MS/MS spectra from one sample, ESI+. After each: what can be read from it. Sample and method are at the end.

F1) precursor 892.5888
{71.074, 1.2},
{86.097, 17.8} (C5H12N+),
{104.108, 2.0},
{125.000, 10.3} (C2H6O4P+),
{184.073, 100.0} (C5H15NO4P+),
{185.077, 4.4},
{834.533, 7.3},
{835.530, 2.2}
Which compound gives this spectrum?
The ion is best explained as C53H83NO8P+. RT = 291 s

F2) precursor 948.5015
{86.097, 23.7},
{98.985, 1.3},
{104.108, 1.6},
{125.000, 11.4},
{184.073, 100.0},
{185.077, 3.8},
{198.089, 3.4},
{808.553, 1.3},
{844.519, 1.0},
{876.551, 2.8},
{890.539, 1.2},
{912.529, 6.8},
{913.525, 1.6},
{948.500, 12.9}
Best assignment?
Unassigned. RT = 291 s

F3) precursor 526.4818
{57.071, 6.8} (C4H9+),
{59.061, 3.1},
{60.045, 4.9} (C2H6NO+),
{67.055, 4.0} (C5H7+),
{68.050, 3.6} (C4H6N+),
{69.071, 4.2} (C5H9+),
{71.086, 7.8} (C5H11+),
{81.070, 6.8} (C6H9+),
{85.102, 4.3} (C6H13+),
{94.066, 5.3} (C6H8N+),
{95.086, 7.2} (C7H11+),
{98.061, 5.9} (C5H8NO+),
{109.102, 3.2} (C8H13+),
{242.248, 28.4} (C15H32NO+),
{243.252, 2.9},
{250.252, 14.5} (C17H32N+),
{262.253, 4.8} (C18H32N+),
{280.263, 43.8} (C18H34NO+),
{281.267, 3.6},
{298.274, 36.7} (C18H36NO2+),
{316.284, 18.4} (C18H38NO3+),
{526.483, 100.0} (C32H64NO4+ (precursor))
What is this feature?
Ion formula C32H64NO4+; adduct and structure open. RT = 292 s

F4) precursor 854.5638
{60.082, 3.4},
{71.074, 1.3},
{86.097, 18.3} (C5H12N+),
{98.984, 1.1},
{104.107, 2.3},
{125.000, 10.8} (C2H6O4P+),
{184.073, 100.0} (C5H15NO4P+),
{185.076, 3.1},
{854.568, 12.4} (C50H81NO8P+ (precursor))
Best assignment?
PC 42:10, C50H80NO8P, [M+H]+; phosphatidylcholine by its class-specific fragments. RT = 292 s

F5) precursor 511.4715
{55.055, 3.6},
{57.071, 72.9} (C4H9+),
{59.061, 7.2},
{69.071, 3.8},
{71.086, 100.0} (C5H11+),
{72.089, 2.4},
{73.029, 2.9},
{83.050, 7.4} (C5H7O+),
{85.102, 61.7} (C6H13+),
{89.060, 2.4},
{99.117, 7.1} (C7H15+),
{101.060, 39.5} (C5H9O2+),
{111.044, 35.1} (C6H7O2+),
{113.133, 7.6} (C8H17+),
{127.149, 2.3},
{129.055, 41.8} (C6H9O3+),
{147.065, 31.3} (C6H11O4+),
{311.257, 21.4} (C19H35O3+),
{312.262, 3.3},
{329.270, 3.5},
{469.330, 2.5},
{470.333, 3.0}
What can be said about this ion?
Ion formula C32H63O4+; adduct and structure open. Likely class: Fatty Acyls. RT = 292 s

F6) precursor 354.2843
{57.071, 2.0},
{59.050, 22.5} (C3H7O+),
{87.045, 11.0} (C4H7O2+),
{89.060, 2.4},
{101.097, 2.8},
{103.076, 100.0} (C5H11O2+),
{104.079, 3.5},
{107.071, 1.2},
{119.070, 3.7},
{163.133, 3.5},
{175.133, 6.4} (C9H19O3+),
{354.284, 2.1} (C17H40NO6+ (precursor))
Which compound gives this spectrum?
Likely formula C17H36O6 ([M+NH4]+, ion C17H40NO6+). RT = 294 s.
Structure candidates for C17H36O6 [M+NH4]+, most likely first: CCCCOCCOCCOCOCCOCCOCCCC: 0.42; other: 0.58

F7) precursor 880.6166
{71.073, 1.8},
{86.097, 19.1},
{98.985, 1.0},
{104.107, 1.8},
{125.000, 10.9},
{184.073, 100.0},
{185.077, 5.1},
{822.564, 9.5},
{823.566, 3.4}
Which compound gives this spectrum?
Unassigned. RT = 294 s

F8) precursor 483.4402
{53.896, 5.4},
{55.055, 5.6} (C4H7+),
{57.071, 99.8} (C4H9+),
{59.061, 36.5},
{71.086, 100.0} (C5H11+),
{73.029, 5.0} (C3H5O2+),
{83.050, 5.7} (C5H7O+),
{83.086, 8.7} (C6H11+),
{85.102, 77.7} (C6H13+),
{99.117, 8.1} (C7H15+),
{101.060, 52.5} (C5H9O2+),
{111.045, 58.6} (C6H7O2+),
{113.133, 7.2} (C8H17+),
{116.998, 6.0},
{129.054, 70.4} (C6H9O3+),
{147.066, 53.3} (C6H11O4+),
{156.868, 6.9},
{224.037, 5.9},
{255.233, 8.0} (C16H31O2+),
{256.265, 6.5},
{297.242, 9.8} (C18H33O3+),
{483.435, 5.6}
What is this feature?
Likely formula C30H58O4 ([M+H]+, ion C30H59O4+). Likely class: Fatty Acyls. RT = 295 s.
Structure candidates for C30H58O4 [M+H]+, most likely first: bis(10-methylundecyl) hexanedioate, CC(C)CCCCCCCCCOC(=O)CCCCC(=O)OCCCCCCCCCC(C)C: 0.24; didodecyl hexanedioate, CCCCCCCCCCCCOC(=O)CCCCC(=O)OCCCCCCCCCCCC: 0.09; bis(2-ethyldecyl) hexanedioate, CCCCCCCCC(CC)COC(=O)CCCCC(=O)OCC(CC)CCCCCCCC: 0.05; bis(2-butyloctyl) hexanedioate, CCCCCCC(CCCC)COC(=O)CCCCC(=O)OCC(CCCC)CCCCCC: 0.04; other: 0.58

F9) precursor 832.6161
{60.082, 3.6},
{71.074, 1.2},
{86.097, 18.5} (C5H12N+),
{104.107, 2.0},
{125.000, 9.5} (C2H6O4P+),
{184.073, 100.0} (C5H15NO4P+),
{185.077, 3.2},
{774.564, 19.8},
{775.567, 5.9}
What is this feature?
Precursor ion composition C49H87NO7P+; no structure assigned. RT = 295 s

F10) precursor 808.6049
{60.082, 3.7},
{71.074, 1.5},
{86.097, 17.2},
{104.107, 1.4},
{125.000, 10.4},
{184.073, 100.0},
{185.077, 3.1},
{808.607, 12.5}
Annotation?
Unassigned. RT = 296 s

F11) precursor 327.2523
{57.071, 100.0} (C4H9+),
{58.074, 2.1},
{67.055, 13.9} (C5H7+),
{69.071, 1.8},
{98.985, 1.8},
{103.076, 2.6},
{109.102, 14.8} (C8H13+),
{127.112, 51.4} (C8H15O+),
{141.029, 1.7},
{147.015, 2.0},
{327.253, 72.2} (C19H35O4+ (precursor))
Identity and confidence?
Ion formula C19H35O4+; adduct and structure open. May be an in-source fragment. RT = 296 s

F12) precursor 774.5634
{60.082, 2.9},
{86.097, 13.8} (C5H12N+),
{104.107, 2.3},
{125.000, 7.5} (C2H6O4P+),
{184.073, 100.0} (C5H15NO4P+),
{185.077, 2.8},
{774.564, 20.1} (C42H81NO9P+ (precursor))
Best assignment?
Ion formula C42H81NO9P+; adduct and structure open. RT = 297 s

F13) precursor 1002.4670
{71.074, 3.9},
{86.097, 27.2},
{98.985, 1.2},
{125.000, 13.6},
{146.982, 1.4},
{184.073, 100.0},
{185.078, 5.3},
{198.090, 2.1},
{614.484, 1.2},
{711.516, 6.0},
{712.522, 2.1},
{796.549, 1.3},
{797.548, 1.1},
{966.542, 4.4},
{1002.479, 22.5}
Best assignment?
Unassigned. RT = 298 s

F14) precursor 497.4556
{55.055, 6.9} (C4H7+),
{57.071, 74.7} (C4H9+),
{58.074, 2.3},
{59.061, 7.1},
{71.086, 100.0} (C5H11+),
{72.090, 2.5},
{83.050, 6.8} (C5H7O+),
{85.102, 67.7} (C6H13+),
{91.929, 3.4},
{99.118, 8.9} (C7H15+),
{101.060, 42.2} (C5H9O2+),
{104.108, 2.6},
{111.044, 38.0} (C6H7O2+),
{111.118, 3.6},
{113.133, 6.5} (C8H17+),
{129.055, 49.2} (C6H9O3+),
{147.065, 30.6} (C6H11O4+),
{181.086, 3.1},
{184.074, 6.4},
{297.243, 18.3} (C18H33O3+),
{311.259, 14.2} (C19H35O3+),
{497.462, 2.7} (C31H61O4+ (precursor))
Best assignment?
Ion formula C31H61O4+; adduct and structure open. Likely class: Fatty Acyls. RT = 299 s

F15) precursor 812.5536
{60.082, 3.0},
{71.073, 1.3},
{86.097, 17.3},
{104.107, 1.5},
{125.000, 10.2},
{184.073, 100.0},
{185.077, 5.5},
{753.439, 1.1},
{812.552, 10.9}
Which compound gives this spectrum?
No annotation. RT = 300 s

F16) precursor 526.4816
{57.071, 5.4} (C4H9+),
{60.045, 6.4} (C2H6NO+),
{67.055, 4.0} (C5H7+),
{68.050, 3.0} (C4H6N+),
{69.071, 4.0} (C5H9+),
{71.086, 5.8} (C5H11+),
{81.070, 4.8} (C6H9+),
{83.086, 4.2} (C6H11+),
{85.102, 3.9} (C6H13+),
{94.065, 5.8} (C6H8N+),
{95.086, 6.1} (C7H11+),
{98.061, 4.9} (C5H8NO+),
{212.238, 3.4} (C14H30N+),
{242.248, 24.1} (C15H32NO+),
{250.253, 11.1} (C17H32N+),
{262.252, 4.3} (C18H32N+),
{280.263, 39.6} (C18H34NO+),
{281.267, 4.5},
{298.274, 34.0} (C18H36NO2+),
{299.279, 3.4},
{316.285, 15.3} (C18H38NO3+),
{526.483, 100.0} (C32H64NO4+ (precursor))
Best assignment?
Ion formula C32H64NO4+; adduct and structure open. RT = 301 s

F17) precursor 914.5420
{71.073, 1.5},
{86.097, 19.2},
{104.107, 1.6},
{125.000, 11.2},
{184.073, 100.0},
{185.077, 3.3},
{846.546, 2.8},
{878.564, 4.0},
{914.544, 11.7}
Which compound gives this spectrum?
No confident match or formula. RT = 301 s

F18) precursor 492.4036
{57.071, 49.1} (C4H9+),
{59.061, 20.5},
{60.081, 3.1},
{71.086, 43.3} (C5H11+),
{85.102, 63.4} (C6H13+),
{86.105, 2.2},
{88.113, 2.8},
{99.117, 7.4} (C7H15+),
{102.128, 100.0},
{109.102, 7.0} (C8H13+),
{127.112, 21.8} (C8H15O+),
{141.164, 8.3} (C10H21+),
{149.023, 56.0} (C8H5O3+),
{167.034, 7.2} (C8H7O4+),
{191.771, 1.8},
{289.180, 2.2},
{306.793, 1.9},
{307.190, 3.8},
{327.252, 26.0} (C19H35O4+),
{349.234, 15.1},
{378.375, 1.9},
{447.347, 3.1}
Identity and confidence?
Ion formula C30H54NO4+; adduct and structure open. Likely class: Benzene and substituted derivatives. RT = 303 s

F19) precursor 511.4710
{55.055, 6.6} (C4H7+),
{57.071, 77.0} (C4H9+),
{59.061, 9.1},
{60.082, 3.2},
{69.071, 6.1} (C5H9+),
{71.086, 100.0} (C5H11+),
{83.050, 7.3} (C5H7O+),
{85.029, 58.8} (C4H5O2+),
{85.102, 64.6} (C6H13+),
{97.102, 6.3} (C7H13+),
{99.117, 6.8} (C7H15+),
{101.060, 39.8} (C5H9O2+),
{111.044, 34.5} (C6H7O2+),
{111.117, 3.1},
{113.133, 4.0},
{127.148, 7.7} (C9H19+),
{129.055, 47.9} (C6H9O3+),
{147.065, 31.1} (C6H11O4+),
{311.257, 26.4},
{329.266, 3.2},
{469.329, 3.9},
{470.334, 3.2}
Best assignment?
Ion formula C32H63O4+; adduct and structure open. Likely class: Fatty Acyls. RT = 303 s

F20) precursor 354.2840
{57.071, 2.2},
{59.050, 21.0} (C3H7O+),
{83.086, 1.5},
{87.045, 11.0} (C4H7O2+),
{89.060, 2.1},
{101.097, 3.9},
{103.076, 100.0} (C5H11O2+),
{104.079, 3.4},
{107.071, 1.3},
{119.071, 3.9},
{163.133, 2.7},
{175.133, 6.2} (C9H19O3+),
{354.284, 1.9} (C17H40NO6+ (precursor))
Identity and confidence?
Likely formula C17H36O6 ([M+NH4]+, ion C17H40NO6+). Likely class: Organooxygen compounds. RT = 304 s.
Structure candidates for C17H36O6 [M+NH4]+, most likely first: CCCCOCCOCCOCOCCOCCOCCCC: 0.42; other: 0.58

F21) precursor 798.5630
{60.082, 4.0},
{71.074, 1.6},
{86.097, 20.1} (C5H12N+),
{104.107, 3.6},
{125.000, 11.6} (C2H6O4P+),
{184.073, 100.0} (C5H15NO4P+),
{185.077, 2.7},
{798.563, 12.0} (C44H81NO9P+ (precursor))
Which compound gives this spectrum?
[M+H]+ of PC 36:4;O, C44H80NO9P. RT = 305 s

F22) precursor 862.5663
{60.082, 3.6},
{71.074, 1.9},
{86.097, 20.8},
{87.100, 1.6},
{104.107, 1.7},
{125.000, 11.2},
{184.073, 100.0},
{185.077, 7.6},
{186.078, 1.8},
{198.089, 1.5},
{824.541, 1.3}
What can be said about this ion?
Not annotated. RT = 307 s

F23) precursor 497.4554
{55.055, 4.3} (C4H7+),
{57.071, 79.3} (C4H9+),
{59.061, 3.0},
{69.071, 5.2} (C5H9+),
{71.086, 100.0} (C5H11+),
{72.090, 2.6},
{83.050, 7.5} (C5H7O+),
{85.102, 71.3} (C6H13+),
{86.097, 3.8},
{86.105, 2.6},
{91.929, 3.9},
{99.117, 10.0} (C7H15+),
{101.060, 45.8} (C5H9O2+),
{104.107, 13.6},
{111.044, 41.8} (C6H7O2+),
{113.133, 7.1} (C8H17+),
{129.055, 53.3} (C6H9O3+),
{147.065, 37.5} (C6H11O4+),
{184.074, 13.5},
{297.243, 17.0} (C18H33O3+),
{311.258, 13.6} (C19H35O3+),
{315.253, 3.0}
Which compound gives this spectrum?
Ion formula C31H61O4+; adduct and structure open. Likely class: Fatty Acyls. RT = 309 s

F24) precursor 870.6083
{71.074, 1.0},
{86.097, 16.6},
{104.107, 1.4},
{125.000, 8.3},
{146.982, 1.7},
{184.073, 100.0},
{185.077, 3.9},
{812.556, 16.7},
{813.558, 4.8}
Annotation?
Not annotated. RT = 310 s

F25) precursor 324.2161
{57.071, 1.3},
{70.066, 3.6},
{86.097, 1.5},
{88.040, 1.4},
{102.055, 1.6},
{114.055, 4.3},
{146.045, 1.5},
{149.023, 100.0} (C8H5O3+),
{150.027, 5.9},
{159.053, 7.4},
{176.055, 12.4},
{205.086, 13.9},
{206.090, 1.2},
{284.299, 1.0}
What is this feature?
Likely formula C18H26O4 ([M+NH4]+, ion C18H30NO4+). Likely class: Benzene and substituted derivatives. RT = 310 s

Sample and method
Organism: Homo sapiens
Study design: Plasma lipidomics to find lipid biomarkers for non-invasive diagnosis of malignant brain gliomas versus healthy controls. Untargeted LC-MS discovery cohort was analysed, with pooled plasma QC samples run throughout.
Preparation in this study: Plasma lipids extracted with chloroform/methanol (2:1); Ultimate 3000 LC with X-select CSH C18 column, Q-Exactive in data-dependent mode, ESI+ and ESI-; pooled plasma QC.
Extract: chloroform/methanol (2:1)
Material: plasma
Dataset: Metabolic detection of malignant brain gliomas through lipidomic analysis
Tags: Malignant brain gliomas, Lipidomics
